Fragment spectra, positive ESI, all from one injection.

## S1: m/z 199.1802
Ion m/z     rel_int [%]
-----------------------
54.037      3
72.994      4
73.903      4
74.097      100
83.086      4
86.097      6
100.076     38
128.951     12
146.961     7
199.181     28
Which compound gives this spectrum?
C11H23N2O+; most likely C11H22N2O as [M+H]+. No structure assigned. Confidence 0.97. Retention time: 71 s.
Annotated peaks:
- 74.097 C4H12N+
- 83.086 C6H11+
- 86.097 C5H12N+
- 100.076 C5H10NO+ (loss of C6H13N)
- 199.181 C11H23N2O+ (precursor)
Ranked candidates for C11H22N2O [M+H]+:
- 0.18 3-cyclohexyl-1,1-diethylurea, CCN(CC)C(=O)NC1CCCCC1
- 0.82 something else

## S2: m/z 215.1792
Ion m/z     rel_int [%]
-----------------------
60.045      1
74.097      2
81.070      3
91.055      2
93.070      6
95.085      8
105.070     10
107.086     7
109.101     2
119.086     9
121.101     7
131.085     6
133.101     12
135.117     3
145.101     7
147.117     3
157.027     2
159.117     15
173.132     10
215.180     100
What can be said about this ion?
The ion is C16H23+. Confidence 1.00. Retention time: 343 s.
Annotated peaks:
- 81.070 C6H9+
- 91.055 C7H7+
- 93.070 C7H9+
- 95.085 C7H11+
- 105.070 C8H9+
- 107.086 C8H11+
- 109.101 C8H13+
- 119.086 C9H11+ (loss of C7H12)
- 121.101 C9H13+ (loss of C7H10)
- 131.085 C10H11+ (loss of C6H12)
- 133.101 C10H13+ (loss of C6H10)
- 135.117 C10H15+ (loss of C6H8)
- 145.101 C11H13+ (loss of C5H10)
- 147.117 C11H15+ (loss of C5H8)
- 159.117 C12H15+ (loss of C4H8)
- 173.132 C13H17+ (loss of C3H6)
- 215.180 C16H23+ (precursor)

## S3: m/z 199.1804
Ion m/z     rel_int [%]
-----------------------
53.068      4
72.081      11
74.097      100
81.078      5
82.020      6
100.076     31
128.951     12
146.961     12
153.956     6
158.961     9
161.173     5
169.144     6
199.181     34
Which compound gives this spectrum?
C11H23N2O+; most likely C11H22N2O as [M+H]+. No structure assigned. Confidence 0.96. Retention time: 102 s.
Annotated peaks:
- 72.081 C4H10N+
- 74.097 C4H12N+
- 100.076 C5H10NO+ (loss of C6H13N)
- 199.181 C11H23N2O+ (precursor)
Ranked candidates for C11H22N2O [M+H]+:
- 0.18 3-cyclohexyl-1,1-diethylurea, CCN(CC)C(=O)NC1CCCCC1
- 0.82 something else

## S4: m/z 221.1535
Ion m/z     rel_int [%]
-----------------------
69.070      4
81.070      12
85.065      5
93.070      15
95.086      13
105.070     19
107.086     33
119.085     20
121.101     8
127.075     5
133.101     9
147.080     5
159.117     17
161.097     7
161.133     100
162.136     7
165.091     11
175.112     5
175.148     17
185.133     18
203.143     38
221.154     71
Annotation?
The ion is C14H21O2+. Confidence 1.00. Retention time: 344 s.
Annotated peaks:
- 69.070 C5H9+
- 81.070 C6H9+
- 85.065 C5H9O+
- 93.070 C7H9+
- 95.086 C7H11+
- 105.070 C8H9+
- 107.086 C8H11+
- 119.085 C9H11+
- 121.101 C9H13+
- 127.075 C7H11O2+ (loss of C7H10)
- 133.101 C10H13+ (loss of C4H8O2)
- 147.080 C10H11O+ (loss of C4H10O)
- 159.117 C12H15+ (loss of C2H6O2)
- 161.097 C11H13O+ (loss of C3H8O)
- 161.133 C12H17+ (loss of C2H4O2)
- 165.091 C10H13O2+ (loss of C4H8)
- 175.112 C12H15O+ (loss of C2H6O)
- 175.148 C13H19+ (loss of CH2O2)
- 185.133 C14H17+ (loss of 2 H2O)
- 203.143 C14H19O+ (loss of H2O)
- 221.154 C14H21O2+ (precursor)

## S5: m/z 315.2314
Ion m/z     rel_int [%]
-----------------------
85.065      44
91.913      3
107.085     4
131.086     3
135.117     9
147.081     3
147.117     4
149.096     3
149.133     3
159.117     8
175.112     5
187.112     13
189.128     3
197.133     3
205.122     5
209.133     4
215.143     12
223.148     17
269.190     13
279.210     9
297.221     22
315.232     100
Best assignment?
The ion is C21H31O2+. Confidence 1.00. Retention time: 300 s.
Annotated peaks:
- 85.065 C5H9O+
- 107.085 C8H11+
- 131.086 C10H11+
- 135.117 C10H15+
- 147.081 C10H11O+
- 147.117 C11H15+
- 149.096 C10H13O+
- 149.133 C11H17+
- 159.117 C12H15+
- 175.112 C12H15O+
- 187.112 C13H15O+
- 189.128 C13H17O+
- 197.133 C15H17+
- 205.122 C13H17O2+
- 215.143 C15H19O+
- 269.190 C19H25O+ (loss of C2H6O)
- 279.210 C21H27+ (loss of 2 H2O)
- 297.221 C21H29O+ (loss of H2O)
- 315.232 C21H31O2+ (precursor)

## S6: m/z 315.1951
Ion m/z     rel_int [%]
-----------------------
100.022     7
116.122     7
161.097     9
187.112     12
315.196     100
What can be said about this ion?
The ion is C20H27O3+. Confidence 0.99. Retention time: 332 s.
Annotated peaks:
- 161.097 C11H13O+
- 187.112 C13H15O+
- 315.196 C20H27O3+ (precursor)
Ranked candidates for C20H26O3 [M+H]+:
- 0.27 CCC1(CC=C2CCCc3cc(OC)ccc32)C(=O)CCC1O
- 0.14 Taxodione, CC(C)C1=CC2=CC(=O)C3C(C)(C)CCCC3(C)C2=C(O)C1=O
- 0.08 CCc1cc2c(cc1OC)CCCC2=CCC1C(=O)CCC1O
- 0.51 something else

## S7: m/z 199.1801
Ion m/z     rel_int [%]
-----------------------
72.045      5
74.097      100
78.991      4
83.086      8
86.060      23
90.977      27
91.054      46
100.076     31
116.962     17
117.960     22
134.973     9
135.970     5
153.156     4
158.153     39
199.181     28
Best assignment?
The ion is C11H23N2O+. Confidence 0.96. Retention time: 329 s.
Annotated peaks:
- 72.045 C3H6NO+
- 74.097 C4H12N+
- 83.086 C6H11+
- 86.060 C4H8NO+
- 91.054 C7H7+
- 100.076 C5H10NO+ (loss of C6H13N)
- 158.153 C9H20NO+ (loss of C2H3N)
- 199.181 C11H23N2O+ (precursor)

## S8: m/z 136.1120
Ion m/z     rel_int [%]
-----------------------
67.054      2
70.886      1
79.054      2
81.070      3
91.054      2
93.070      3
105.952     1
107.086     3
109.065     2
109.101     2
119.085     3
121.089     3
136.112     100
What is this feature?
The ion is C9H14N+. Confidence 1.00. Retention time: 367 s.
Annotated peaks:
- 67.054 C5H7+ (loss of C4H7N)
- 79.054 C6H7+ (loss of C3H7N)
- 81.070 C6H9+ (loss of C3H5N)
- 91.054 C7H7+ (loss of C2H7N)
- 93.070 C7H9+ (loss of C2H5N)
- 107.086 C8H11+ (loss of CH3N)
- 109.101 C8H13+ (loss of HCN)
- 119.085 C9H11+ (loss of NH3)
- 121.089 C8H11N+•
- 136.112 C9H14N+ (precursor)

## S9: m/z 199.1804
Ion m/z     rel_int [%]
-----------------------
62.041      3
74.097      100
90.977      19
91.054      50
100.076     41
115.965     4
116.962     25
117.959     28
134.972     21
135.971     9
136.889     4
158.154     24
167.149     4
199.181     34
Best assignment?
C11H23N2O+; most likely C11H22N2O as [M+H]+. No structure assigned. Confidence 0.93. Retention time: 361 s.
Annotated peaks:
- 74.097 C4H12N+
- 91.054 C7H7+
- 100.076 C5H10NO+ (loss of C6H13N)
- 158.154 C9H20NO+ (loss of C2H3N)
- 199.181 C11H23N2O+ (precursor)
Ranked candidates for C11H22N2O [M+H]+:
- 0.38 3-cyclohexyl-1,1-diethylurea, CCN(CC)C(=O)NC1CCCCC1
- 0.62 something else

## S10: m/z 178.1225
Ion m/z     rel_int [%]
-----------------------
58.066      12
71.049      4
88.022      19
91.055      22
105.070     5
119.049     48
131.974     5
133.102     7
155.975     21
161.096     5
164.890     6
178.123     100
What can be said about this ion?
The ion is C11H16NO+. Confidence 1.00. Retention time: 166 s.
Annotated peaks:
- 58.066 C3H8N+
- 71.049 C4H7O+
- 91.055 C7H7+ (loss of C4H9NO)
- 105.070 C8H9+ (loss of C3H7NO)
- 119.049 C8H7O+ (loss of C3H9N)
- 133.102 C10H13+ (loss of CH3NO)
- 161.096 C11H13O+ (loss of NH3)
- 178.123 C11H16NO+ (precursor)
Ranked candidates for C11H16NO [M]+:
- 0.23 trimethyl(phenacyl)azanium, C[N+](C)(C)CC(=O)c1ccccc1
- 0.18 (3-formylphenyl)methyl-trimethylazanium, C[N+](C)(C)Cc1cccc(C=O)c1
- 0.17 (2-formylphenyl)methyl-trimethylazanium, C[N+](C)(C)Cc1ccccc1C=O
- 0.04 (4-formylphenyl)methyl-trimethylazanium, C[N+](C)(C)Cc1ccc(C=O)cc1
- 0.38 something else

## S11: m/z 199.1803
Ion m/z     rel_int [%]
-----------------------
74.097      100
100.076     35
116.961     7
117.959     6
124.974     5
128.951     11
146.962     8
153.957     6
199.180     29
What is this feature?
C11H23N2O+; most likely C11H22N2O as [M+H]+. No structure assigned. Confidence 0.97. Retention time: 133 s.
Annotated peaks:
- 74.097 C4H12N+
- 100.076 C5H10NO+ (loss of C6H13N)
- 199.180 C11H23N2O+ (precursor)
Ranked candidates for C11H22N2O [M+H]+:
- 0.18 3-cyclohexyl-1,1-diethylurea, CCN(CC)C(=O)NC1CCCCC1
- 0.82 something else

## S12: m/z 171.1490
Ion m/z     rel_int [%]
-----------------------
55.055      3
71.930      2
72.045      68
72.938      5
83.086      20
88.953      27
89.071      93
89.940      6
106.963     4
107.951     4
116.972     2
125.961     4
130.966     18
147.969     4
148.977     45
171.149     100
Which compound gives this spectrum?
The ion is C9H19N2O+. Confidence 0.96. Retention time: 350 s.
Annotated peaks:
- 72.045 C3H6NO+ (loss of C6H13N)
- 83.086 C6H11+ (loss of C3H8N2O)
- 89.071 C3H9N2O+ (loss of C6H10)
- 171.149 C9H19N2O+ (precursor)
Ranked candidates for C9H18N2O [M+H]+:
- 0.38 3-Cyclohexyl-1,1-dimethylurea, CN(C)C(=O)NC1CCCCC1
- 0.62 something else

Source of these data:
Organism or sample type: Rattus norvegicus
Mass spectrometer: Q Exactive
Preparation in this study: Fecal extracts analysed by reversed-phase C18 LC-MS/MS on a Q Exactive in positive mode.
Treatment: control diet
Setting: normal light-dark cycle
Material: feces
Dataset: ONR Primary - Rat - fecal
Repository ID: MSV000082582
